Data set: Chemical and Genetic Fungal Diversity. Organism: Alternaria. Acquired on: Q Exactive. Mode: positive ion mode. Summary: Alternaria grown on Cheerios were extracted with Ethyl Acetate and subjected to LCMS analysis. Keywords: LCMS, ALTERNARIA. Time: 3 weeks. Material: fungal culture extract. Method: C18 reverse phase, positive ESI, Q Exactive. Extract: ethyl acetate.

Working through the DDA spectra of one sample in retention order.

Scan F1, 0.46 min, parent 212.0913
57.070=100 <C4H9+>; 70.065=6 <C4H8N+>; 83.049=5 <C5H7O+>; 85.028=8 <C4H5O2+>; 85.065=14 <C5H9O+>; 128.034=13 <C5H6NO3+ (loss of C5H8O)>; 140.034=4 <C6H6NO3+ (loss of C4H8O)>; 152.070=8 <C8H10NO2+ (loss of C2H4O2)>; 156.065=5 <C7H10NO3+ (loss of C3H4O)>; 165.066=9;
170.081=25 <C8H12NO3+ (loss of C2H2O)>; 194.080=7 <C10H12NO3+ (loss of H2O)>; 195.076=5; 212.091=13 <C10H14NO4+ (precursor)>
Interpretation: Composition C10H14NO4+; not identified further.

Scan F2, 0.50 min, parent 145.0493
53.039=13 <C4H5+ (loss of C2H4O4)>; 55.018=4 <C3H3O+ (loss of C3H6O3)>; 55.054=4 <C4H7+ (loss of C2H2O4)>; 57.034=11 <C3H5O+ (loss of C3H4O3)>; 62.060=8; 69.033=12 <C4H5O+ (loss of C2H4O3)>; 71.049=44 <C4H7O+ (loss of C2H2O3)>; 81.033=32 <C5H5O+ (loss of CH2O2 + H2O)>; 83.049=6 <C5H7O+ (loss of CH2O3)>; 85.028=55 <C4H5O2+ (loss of C2H4O2)>;
86.060=4; 87.044=100 <C4H7O2+ (loss of C2H2O2)>; 98.060=5; 99.044=59 <C5H7O2+ (loss of CH2O2)>; 100.075=5; 100.112=5; 109.028=7 <C6H5O2+ (loss of 2 H2O)>; 113.029=10; 117.054=6 <C5H9O3+ (loss of CO)>; 117.070=4;
118.065=22; 121.966=5; 122.019=30; 126.037=11; 127.039=17 <C6H7O3+ (loss of H2O)>; 145.050=97 <C6H9O4+ (precursor)>
Interpretation: Composition C6H9O4+; not identified further.

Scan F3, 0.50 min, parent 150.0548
67.054=9 <C5H7+ (loss of C3HNO2)>; 79.054=8 <C6H7+ (loss of C2HNO2)>; 81.033=6 <C5H5O+ (loss of C3H3NO)>; 81.070=7; 84.056=6; 89.060=3; 91.054=6 <C7H7+ (loss of CHNO2)>; 93.070=10; 94.065=17 <C6H8N+ (loss of C2O2)>; 95.049=8 <C6H7O+ (loss of C2HNO)>;
95.085=6; 103.054=5; 105.033=5 <C7H5O+ (loss of CH3NO)>; 105.070=13; 106.065=6 <C7H8N+ (loss of CO2)>; 107.049=7 <C7H7O+ (loss of HNCO)>; 107.085=7; 109.028=3 <C6H5O2+ (loss of C2H3N)>; 109.065=3; 121.028=3 <C7H5O2+ (loss of CH3N)>;
121.065=6; 122.060=18 <C7H8NO+ (loss of CO)>; 123.044=7 <C7H7O2+ (loss of HCN)>; 123.080=7; 128.019=3; 131.049=3; 133.065=7; 150.054=100 <C8H8NO2+ (precursor)>
Interpretation: Composition C8H8NO2+; not identified further.

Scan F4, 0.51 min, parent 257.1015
83.049=12 <C5H7O+>; 101.060=100 <C5H9O2+>; 113.059=7 <C6H9O2+>; 129.054=12 <C6H9O3+>; 157.049=4 <C7H9O4+>; 239.091=9 <C12H15O5+ (loss of H2O)>; 257.102=7 <C12H17O6+ (precursor)>
Interpretation: Composition C12H17O6+; not identified further.

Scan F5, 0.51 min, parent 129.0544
55.054=13 <C4H7+ (loss of C2H2O3)>; 57.034=3 <C3H5O+ (loss of C3H4O2)>; 69.033=6 <C4H5O+ (loss of C2H4O2)>; 73.028=13 <C3H5O2+ (loss of C3H4O)>; 83.049=23 <C5H7O+ (loss of CH2O2)>; 84.044=3; 87.008=56 <C3H3O3+ (loss of C3H6)>; 100.075=3; 101.023=4 <C4H5O3+ (loss of C2H4)>; 101.060=6 <C5H9O2+ (loss of CO)>;
111.044=5 <C6H7O2+ (loss of H2O)>; 129.054=100 <C6H9O3+ (precursor)>
Interpretation: Composition C6H9O3+; not identified further.
